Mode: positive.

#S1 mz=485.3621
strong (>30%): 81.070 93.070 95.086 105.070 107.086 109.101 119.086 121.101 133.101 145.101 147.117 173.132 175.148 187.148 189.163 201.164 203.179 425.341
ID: Composition C31H49O4+; not identified further. Likely class: Prenol lipids. Energy setting: 27.5.
Annotated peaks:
  81.070: C6H9+
  93.070: C7H9+
  95.086: C7H11+
  105.070: C8H9+
  107.086: C8H11+
  109.101: C8H13+
  119.086: C9H11+
  121.101: C9H13+
  133.101: C10H13+
  145.101: C11H13+
  147.117: C11H15+
  173.132: C13H17+
  175.148: C13H19+
  187.148: C14H19+
  189.163: C14H21+
  201.164: C15H21+
  203.179: C15H23+
  425.341: C29H45O2+

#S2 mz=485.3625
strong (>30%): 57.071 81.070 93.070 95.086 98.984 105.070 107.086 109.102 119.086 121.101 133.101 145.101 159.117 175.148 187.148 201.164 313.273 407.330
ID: Composition C31H49O4+; not identified further. Energy setting: 27.5.
Annotated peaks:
  57.071: C4H9+
  81.070: C6H9+
  93.070: C7H9+
  95.086: C7H11+
  105.070: C8H9+
  107.086: C8H11+
  109.102: C8H13+
  119.086: C9H11+
  121.101: C9H13+
  133.101: C10H13+
  145.101: C11H13+
  159.117: C12H15+
  175.148: C13H19+
  187.148: C14H19+
  201.164: C15H21+
  313.273: C19H37O3+
  407.330: C29H43O+

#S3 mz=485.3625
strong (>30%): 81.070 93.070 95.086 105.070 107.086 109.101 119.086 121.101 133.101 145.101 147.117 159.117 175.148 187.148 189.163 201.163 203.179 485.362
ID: Composition C31H49O4+; not identified further. Energy setting: 27.5.
Annotated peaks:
  81.070: C6H9+
  93.070: C7H9+
  95.086: C7H11+
  105.070: C8H9+
  107.086: C8H11+
  109.101: C8H13+
  119.086: C9H11+
  121.101: C9H13+
  133.101: C10H13+
  145.101: C11H13+
  147.117: C11H15+
  159.117: C12H15+
  175.148: C13H19+
  187.148: C14H19+
  189.163: C14H21+
  201.163: C15H21+
  203.179: C15H23+
  485.362: C31H49O4+ precursor

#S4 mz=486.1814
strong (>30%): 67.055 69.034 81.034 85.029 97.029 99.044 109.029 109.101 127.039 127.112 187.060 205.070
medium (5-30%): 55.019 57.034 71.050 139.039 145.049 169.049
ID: C18H32NO14+; most likely C18H28O14 as [M+NH4]+. No structure assigned. Energy setting: 27.5.
Annotated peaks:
  55.019: C3H3O+
  57.034: C3H5O+
  67.055: C5H7+
  69.034: C4H5O+
  71.050: C4H7O+
  81.034: C5H5O+
  85.029: C4H5O2+
  97.029: C5H5O2+
  99.044: C5H7O2+
  109.029: C6H5O2+
  109.101: C8H13+
  127.039: C6H7O3+
  127.112: C8H15O+
  139.039: C7H7O3+
  145.049: C6H9O4+
  169.049: C8H9O4+
  187.060: C8H11O5+
  205.070: C8H13O6+

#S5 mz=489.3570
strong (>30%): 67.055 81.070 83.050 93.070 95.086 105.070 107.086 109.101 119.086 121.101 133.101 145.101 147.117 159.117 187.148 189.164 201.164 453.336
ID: Composition C30H49O5+; not identified further. Likely class: Prenol lipids. Energy setting: 27.5.
Annotated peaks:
  67.055: C5H7+
  81.070: C6H9+
  83.050: C5H7O+
  93.070: C7H9+
  95.086: C7H11+
  105.070: C8H9+
  107.086: C8H11+
  109.101: C8H13+
  119.086: C9H11+
  121.101: C9H13+
  133.101: C10H13+
  145.101: C11H13+
  147.117: C11H15+
  159.117: C12H15+
  187.148: C14H19+
  189.164: C14H21+
  201.164: C15H21+
  453.336: C30H45O3+

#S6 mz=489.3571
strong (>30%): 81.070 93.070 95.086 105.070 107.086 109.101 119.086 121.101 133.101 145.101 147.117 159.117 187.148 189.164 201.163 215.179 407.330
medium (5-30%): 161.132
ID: Composition C30H49O5+; not identified further. Energy setting: 27.5.
Annotated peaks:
  81.070: C6H9+
  93.070: C7H9+
  95.086: C7H11+
  105.070: C8H9+
  107.086: C8H11+
  109.101: C8H13+
  119.086: C9H11+
  121.101: C9H13+
  133.101: C10H13+
  145.101: C11H13+
  147.117: C11H15+
  159.117: C12H15+
  161.132: C12H17+
  187.148: C14H19+
  189.164: C14H21+
  201.163: C15H21+
  215.179: C16H23+

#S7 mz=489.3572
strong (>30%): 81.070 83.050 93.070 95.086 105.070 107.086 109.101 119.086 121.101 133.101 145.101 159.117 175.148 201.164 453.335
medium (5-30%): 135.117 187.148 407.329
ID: Composition C30H49O5+; not identified further. Energy setting: 27.5.
Annotated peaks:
  81.070: C6H9+
  83.050: C5H7O+
  93.070: C7H9+
  95.086: C7H11+
  105.070: C8H9+
  107.086: C8H11+
  109.101: C8H13+
  119.086: C9H11+
  121.101: C9H13+
  133.101: C10H13+
  135.117: C10H15+
  145.101: C11H13+
  159.117: C12H15+
  175.148: C13H19+
  187.148: C14H19+
  201.164: C15H21+
  453.335: C30H45O3+

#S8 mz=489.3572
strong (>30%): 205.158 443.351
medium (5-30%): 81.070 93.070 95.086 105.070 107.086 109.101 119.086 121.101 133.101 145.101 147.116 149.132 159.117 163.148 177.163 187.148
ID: Composition C30H49O5+; not identified further. Energy setting: 27.5.
Annotated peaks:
  81.070: C6H9+
  93.070: C7H9+
  95.086: C7H11+
  105.070: C8H9+
  107.086: C8H11+
  109.101: C8H13+
  119.086: C9H11+
  121.101: C9H13+
  133.101: C10H13+
  145.101: C11H13+
  147.116: C11H15+
  149.132: C11H17+
  159.117: C12H15+
  163.148: C12H19+
  177.163: C13H21+
  187.148: C14H19+
  205.158: C14H21O+
  443.351: C29H47O3+

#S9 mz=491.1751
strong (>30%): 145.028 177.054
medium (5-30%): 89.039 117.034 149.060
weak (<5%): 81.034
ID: Composition C21H31O13+; not identified further. Likely class: Fatty Acyls. Energy setting: 27.5.
Annotated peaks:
  81.034: C5H5O+
  89.039: C7H5+
  117.034: C8H5O+
  145.028: C9H5O2+
  149.060: C9H9O2+
  177.054: C10H9O3+

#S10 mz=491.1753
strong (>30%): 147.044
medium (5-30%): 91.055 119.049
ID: Composition C21H31O13+; not identified further. Likely class: Fatty Acyls. Energy setting: 27.5.
Annotated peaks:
  91.055: C7H7+
  119.049: C8H7O+
  147.044: C9H7O2+

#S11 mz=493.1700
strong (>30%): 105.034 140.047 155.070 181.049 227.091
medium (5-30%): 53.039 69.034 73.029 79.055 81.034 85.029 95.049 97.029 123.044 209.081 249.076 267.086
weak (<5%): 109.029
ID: Composition C24H29O11+; not identified further. Energy setting: 27.5.
Annotated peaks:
  53.039: C4H5+
  69.034: C4H5O+
  73.029: C3H5O2+
  79.055: C6H7+
  81.034: C5H5O+
  85.029: C4H5O2+
  95.049: C6H7O+
  97.029: C5H5O2+
  105.034: C7H5O+
  109.029: C6H5O2+
  123.044: C7H7O2+
  140.047: C7H8O3+•
  155.070: C8H11O3+
  181.049: C9H9O4+
  209.081: C11H13O4+
  227.091: C11H15O5+
  249.076: C13H13O5+
  267.086: C13H15O6+

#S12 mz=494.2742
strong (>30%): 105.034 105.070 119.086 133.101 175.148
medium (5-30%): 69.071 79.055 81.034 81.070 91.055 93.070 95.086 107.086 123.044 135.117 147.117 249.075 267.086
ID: C26H40NO8+; most likely C26H36O8 as [M+NH4]+. No structure assigned. Energy setting: 27.5.
Annotated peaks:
  69.071: C5H9+
  79.055: C6H7+
  81.034: C5H5O+
  81.070: C6H9+
  91.055: C7H7+
  93.070: C7H9+
  95.086: C7H11+
  105.034: C7H5O+
  105.070: C8H9+
  107.086: C8H11+
  119.086: C9H11+
  123.044: C7H7O2+
  133.101: C10H13+
  135.117: C10H15+
  147.117: C11H15+
  175.148: C13H19+

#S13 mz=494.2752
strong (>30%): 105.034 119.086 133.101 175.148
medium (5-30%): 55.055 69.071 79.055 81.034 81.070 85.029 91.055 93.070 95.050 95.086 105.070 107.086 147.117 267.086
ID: C26H40NO8+; most likely C26H36O8 as [M+NH4]+. No structure assigned. Energy setting: 27.5.
Annotated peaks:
  55.055: C4H7+
  69.071: C5H9+
  79.055: C6H7+
  81.034: C5H5O+
  81.070: C6H9+
  85.029: C4H5O2+
  91.055: C7H7+
  93.070: C7H9+
  95.050: C6H7O+
  95.086: C7H11+
  105.034: C7H5O+
  105.070: C8H9+
  107.086: C8H11+
  119.086: C9H11+
  133.101: C10H13+
  147.117: C11H15+
  175.148: C13H19+
  267.086: C13H15O6+

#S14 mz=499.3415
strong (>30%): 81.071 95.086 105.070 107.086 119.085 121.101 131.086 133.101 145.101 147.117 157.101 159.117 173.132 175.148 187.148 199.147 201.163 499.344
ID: Level 3: related to the [M+H-H2O]+ ion of Alisol F 24-acetate, CC(=O)OC(C1CC(C)C2=C3CC(O)C4C5(C)CCC(=O)C(C)(C)C5CCC4(C)C3(C)CC2O1)C(C)(C)O, with -CH2 (-14.0157 Da). That gives C31H47O5+. The formula is firmer than the structure. Energy setting: 27.5.
Annotated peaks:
  81.071: C6H9+
  95.086: C7H11+
  105.070: C8H9+
  107.086: C8H11+
  119.085: C9H11+
  121.101: C9H13+
  131.086: C10H11+
  133.101: C10H13+
  145.101: C11H13+
  147.117: C11H15+
  157.101: C12H13+
  159.117: C12H15+
  173.132: C13H17+
  175.148: C13H19+
  187.148: C14H19+
  199.147: C15H19+
  201.163: C15H21+
  499.344: C31H47O5+ precursor

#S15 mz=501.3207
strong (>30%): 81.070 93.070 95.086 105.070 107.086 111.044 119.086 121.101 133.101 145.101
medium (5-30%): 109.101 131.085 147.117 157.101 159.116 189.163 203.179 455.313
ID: Composition C30H45O6+; not identified further. Energy setting: 27.5.
Annotated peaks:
  81.070: C6H9+
  93.070: C7H9+
  95.086: C7H11+
  105.070: C8H9+
  107.086: C8H11+
  109.101: C8H13+
  111.044: C6H7O2+
  119.086: C9H11+
  121.101: C9H13+
  131.085: C10H11+
  133.101: C10H13+
  145.101: C11H13+
  147.117: C11H15+
  157.101: C12H13+
  159.116: C12H15+
  189.163: C14H21+
  203.179: C15H23+

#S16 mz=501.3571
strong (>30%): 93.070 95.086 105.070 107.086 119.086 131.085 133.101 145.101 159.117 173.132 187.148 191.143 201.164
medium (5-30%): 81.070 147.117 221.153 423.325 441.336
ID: Level 4: C31H49O5+. Energy setting: 27.5.
Annotated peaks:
  81.070: C6H9+
  93.070: C7H9+
  95.086: C7H11+
  105.070: C8H9+
  107.086: C8H11+
  119.086: C9H11+
  131.085: C10H11+
  133.101: C10H13+
  145.101: C11H13+
  147.117: C11H15+
  159.117: C12H15+
  173.132: C13H17+
  187.148: C14H19+
  191.143: C13H19O+
  201.164: C15H21+
  221.153: C14H21O2+
  423.325: C29H43O2+
  441.336: C29H45O3+

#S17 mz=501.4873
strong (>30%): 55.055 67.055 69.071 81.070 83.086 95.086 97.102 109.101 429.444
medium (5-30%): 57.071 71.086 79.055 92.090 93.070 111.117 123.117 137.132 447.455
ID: Composition C31H65O4+; not identified further. Energy setting: 27.5.
Annotated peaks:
  55.055: C4H7+
  57.071: C4H9+
  67.055: C5H7+
  69.071: C5H9+
  71.086: C5H11+
  79.055: C6H7+
  81.070: C6H9+
  83.086: C6H11+
  93.070: C7H9+
  95.086: C7H11+
  97.102: C7H13+
  109.101: C8H13+
  111.117: C8H15+
  123.117: C9H15+
  137.132: C10H17+
  429.444: C31H57+

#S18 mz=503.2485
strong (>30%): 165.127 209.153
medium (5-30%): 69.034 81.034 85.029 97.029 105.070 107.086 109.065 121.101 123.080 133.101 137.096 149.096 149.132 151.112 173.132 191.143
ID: C24H39O11+; most likely C24H38O11 as [M+H]+. No structure assigned. Likely class: Fatty Acyls. Energy setting: 27.5.
Annotated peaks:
  69.034: C4H5O+
  81.034: C5H5O+
  85.029: C4H5O2+
  97.029: C5H5O2+
  105.070: C8H9+
  107.086: C8H11+
  109.065: C7H9O+
  121.101: C9H13+
  123.080: C8H11O+
  133.101: C10H13+
  137.096: C9H13O+
  149.096: C10H13O+
  149.132: C11H17+
  151.112: C10H15O+
  165.127: C11H17O+
  173.132: C13H17+
  191.143: C13H19O+
  209.153: C13H21O2+

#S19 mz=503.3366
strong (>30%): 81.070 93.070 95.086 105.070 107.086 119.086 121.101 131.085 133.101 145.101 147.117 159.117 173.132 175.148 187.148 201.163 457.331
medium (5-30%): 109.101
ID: C30H47O6+; most likely C30H46O6 as [M+H]+. No structure assigned. Energy setting: 27.5.
Annotated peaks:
  81.070: C6H9+
  93.070: C7H9+
  95.086: C7H11+
  105.070: C8H9+
  107.086: C8H11+
  109.101: C8H13+
  119.086: C9H11+
  121.101: C9H13+
  131.085: C10H11+
  133.101: C10H13+
  145.101: C11H13+
  147.117: C11H15+
  159.117: C12H15+
  173.132: C13H17+
  175.148: C13H19+
  187.148: C14H19+
  201.163: C15H21+
  457.331: C29H45O4+

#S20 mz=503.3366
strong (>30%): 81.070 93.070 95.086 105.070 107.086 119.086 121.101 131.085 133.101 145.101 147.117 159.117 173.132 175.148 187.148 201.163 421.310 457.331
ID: Composition C30H47O6+; not identified further. Energy setting: 27.5.
Annotated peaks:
  81.070: C6H9+
  93.070: C7H9+
  95.086: C7H11+
  105.070: C8H9+
  107.086: C8H11+
  119.086: C9H11+
  121.101: C9H13+
  131.085: C10H11+
  133.101: C10H13+
  145.101: C11H13+
  147.117: C11H15+
  159.117: C12H15+
  173.132: C13H17+
  175.148: C13H19+
  187.148: C14H19+
  201.163: C15H21+
  421.310: C29H41O2+
  457.331: C29H45O4+

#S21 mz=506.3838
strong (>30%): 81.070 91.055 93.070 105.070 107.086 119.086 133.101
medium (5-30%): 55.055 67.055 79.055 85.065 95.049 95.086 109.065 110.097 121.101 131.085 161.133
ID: Composition C30H52NO5+; not identified further. Energy setting: 27.5.
Annotated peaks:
  55.055: C4H7+
  67.055: C5H7+
  79.055: C6H7+
  81.070: C6H9+
  85.065: C5H9O+
  91.055: C7H7+
  93.070: C7H9+
  95.049: C6H7O+
  95.086: C7H11+
  105.070: C8H9+
  107.086: C8H11+
  109.065: C7H9O+
  119.086: C9H11+
  121.101: C9H13+
  131.085: C10H11+
  133.101: C10H13+
  161.133: C12H17+

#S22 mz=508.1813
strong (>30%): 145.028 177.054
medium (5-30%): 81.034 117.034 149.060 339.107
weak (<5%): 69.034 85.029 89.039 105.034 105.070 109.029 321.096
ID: C24H30NO11+; most likely C24H26O11 as [M+NH4]+. No structure assigned. Energy setting: 27.5.
Annotated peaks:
  69.034: C4H5O+
  81.034: C5H5O+
  85.029: C4H5O2+
  89.039: C7H5+
  105.034: C7H5O+
  105.070: C8H9+
  109.029: C6H5O2+
  117.034: C8H5O+
  145.028: C9H5O2+
  149.060: C9H9O2+
  177.054: C10H9O3+
  321.096: C16H17O7+
  339.107: C16H19O8+
Structure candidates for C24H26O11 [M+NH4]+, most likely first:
  COc1cc(C=CC(=O)OCC2OC(Oc3ccc(C=O)cc3OC)C(O)C(O)C2O)ccc1O, p=7%
  COc1cc(C=CC(=O)OCC2OC(OC(C(=O)O)c3ccccc3)C(O)C(O)C2O)ccc1O (in silico), p=5%
  none of these, p=88%

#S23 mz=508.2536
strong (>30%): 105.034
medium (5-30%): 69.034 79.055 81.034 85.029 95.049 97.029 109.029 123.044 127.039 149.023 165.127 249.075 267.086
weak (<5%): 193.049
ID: C26H38NO9+; most likely C26H34O9 as [M+NH4]+. No structure assigned. Energy setting: 27.5.
Annotated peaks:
  69.034: C4H5O+
  79.055: C6H7+
  81.034: C5H5O+
  85.029: C4H5O2+
  95.049: C6H7O+
  97.029: C5H5O2+
  105.034: C7H5O+
  109.029: C6H5O2+
  123.044: C7H7O2+
  127.039: C6H7O3+
  149.023: C8H5O3+
  165.127: C11H17O+
  193.049: C10H9O4+
  249.075: C13H13O5+
  267.086: C13H15O6+

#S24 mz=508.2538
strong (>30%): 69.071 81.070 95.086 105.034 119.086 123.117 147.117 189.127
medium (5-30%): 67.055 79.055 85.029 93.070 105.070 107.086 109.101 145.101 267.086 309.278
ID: C26H38NO9+; most likely C26H34O9 as [M+NH4]+. No structure assigned. Energy setting: 27.5.
Annotated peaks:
  67.055: C5H7+
  69.071: C5H9+
  79.055: C6H7+
  81.070: C6H9+
  85.029: C4H5O2+
  93.070: C7H9+
  95.086: C7H11+
  105.034: C7H5O+
  105.070: C8H9+
  107.086: C8H11+
  109.101: C8H13+
  119.086: C9H11+
  123.117: C9H15+
  145.101: C11H13+
  147.117: C11H15+
  189.127: C13H17O+
  267.086: C13H15O6+

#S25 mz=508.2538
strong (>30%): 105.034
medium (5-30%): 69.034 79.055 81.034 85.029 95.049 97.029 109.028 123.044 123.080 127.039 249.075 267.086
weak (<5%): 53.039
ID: C26H38NO9+; most likely C26H34O9 as [M+NH4]+. No structure assigned. Energy setting: 27.5.
Annotated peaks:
  53.039: C4H5+
  69.034: C4H5O+
  79.055: C6H7+
  81.034: C5H5O+
  85.029: C4H5O2+
  95.049: C6H7O+
  97.029: C5H5O2+
  105.034: C7H5O+
  109.028: C6H5O2+
  123.044: C7H7O2+
  123.080: C8H11O+
  127.039: C6H7O3+

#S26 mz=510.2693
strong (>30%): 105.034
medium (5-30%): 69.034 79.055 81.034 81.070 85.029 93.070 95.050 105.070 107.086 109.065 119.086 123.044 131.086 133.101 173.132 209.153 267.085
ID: C26H40NO9+; most likely C26H36O9 as [M+NH4]+. No structure assigned. Energy setting: 27.5.
Annotated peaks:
  69.034: C4H5O+
  79.055: C6H7+
  81.034: C5H5O+
  81.070: C6H9+
  85.029: C4H5O2+
  93.070: C7H9+
  95.050: C6H7O+
  105.034: C7H5O+
  105.070: C8H9+
  107.086: C8H11+
  109.065: C7H9O+
  119.086: C9H11+
  123.044: C7H7O2+
  131.086: C10H11+
  133.101: C10H13+
  173.132: C13H17+
  209.153: C13H21O2+

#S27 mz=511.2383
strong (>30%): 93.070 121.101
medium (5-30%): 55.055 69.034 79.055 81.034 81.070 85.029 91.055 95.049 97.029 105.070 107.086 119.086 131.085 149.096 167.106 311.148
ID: C22H39O13+; most likely C22H38O13 as [M+H]+. No structure assigned. Energy setting: 27.5.
Annotated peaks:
  55.055: C4H7+
  69.034: C4H5O+
  79.055: C6H7+
  81.034: C5H5O+
  81.070: C6H9+
  85.029: C4H5O2+
  91.055: C7H7+
  93.070: C7H9+
  95.049: C6H7O+
  97.029: C5H5O2+
  105.070: C8H9+
  107.086: C8H11+
  119.086: C9H11+
  121.101: C9H13+
  131.085: C10H11+
  149.096: C10H13O+
  167.106: C10H15O2+

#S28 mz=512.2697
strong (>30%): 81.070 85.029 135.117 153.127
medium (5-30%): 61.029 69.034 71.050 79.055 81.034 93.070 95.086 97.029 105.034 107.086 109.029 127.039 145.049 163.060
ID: C22H42NO12+; most likely C22H38O12 as [M+NH4]+. No structure assigned. Energy setting: 27.5.
Annotated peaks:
  61.029: C2H5O2+
  69.034: C4H5O+
  71.050: C4H7O+
  79.055: C6H7+
  81.034: C5H5O+
  81.070: C6H9+
  85.029: C4H5O2+
  93.070: C7H9+
  95.086: C7H11+
  97.029: C5H5O2+
  105.034: C7H5O+
  107.086: C8H11+
  109.029: C6H5O2+
  127.039: C6H7O3+
  135.117: C10H15+
  145.049: C6H9O4+
  153.127: C10H17O+
  163.060: C6H11O5+

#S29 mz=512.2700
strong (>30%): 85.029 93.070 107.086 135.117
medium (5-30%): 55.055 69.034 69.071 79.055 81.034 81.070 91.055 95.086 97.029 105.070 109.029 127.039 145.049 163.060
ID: C22H42NO12+; most likely C22H38O12 as [M+NH4]+. No structure assigned. Energy setting: 27.5.
Annotated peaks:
  55.055: C4H7+
  69.034: C4H5O+
  69.071: C5H9+
  79.055: C6H7+
  81.034: C5H5O+
  81.070: C6H9+
  85.029: C4H5O2+
  91.055: C7H7+
  93.070: C7H9+
  95.086: C7H11+
  97.029: C5H5O2+
  105.070: C8H9+
  107.086: C8H11+
  109.029: C6H5O2+
  127.039: C6H7O3+
  135.117: C10H15+
  145.049: C6H9O4+
  163.060: C6H11O5+

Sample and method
Source given for the study: Prunus persica
Acquired on: Q Exactive
Project: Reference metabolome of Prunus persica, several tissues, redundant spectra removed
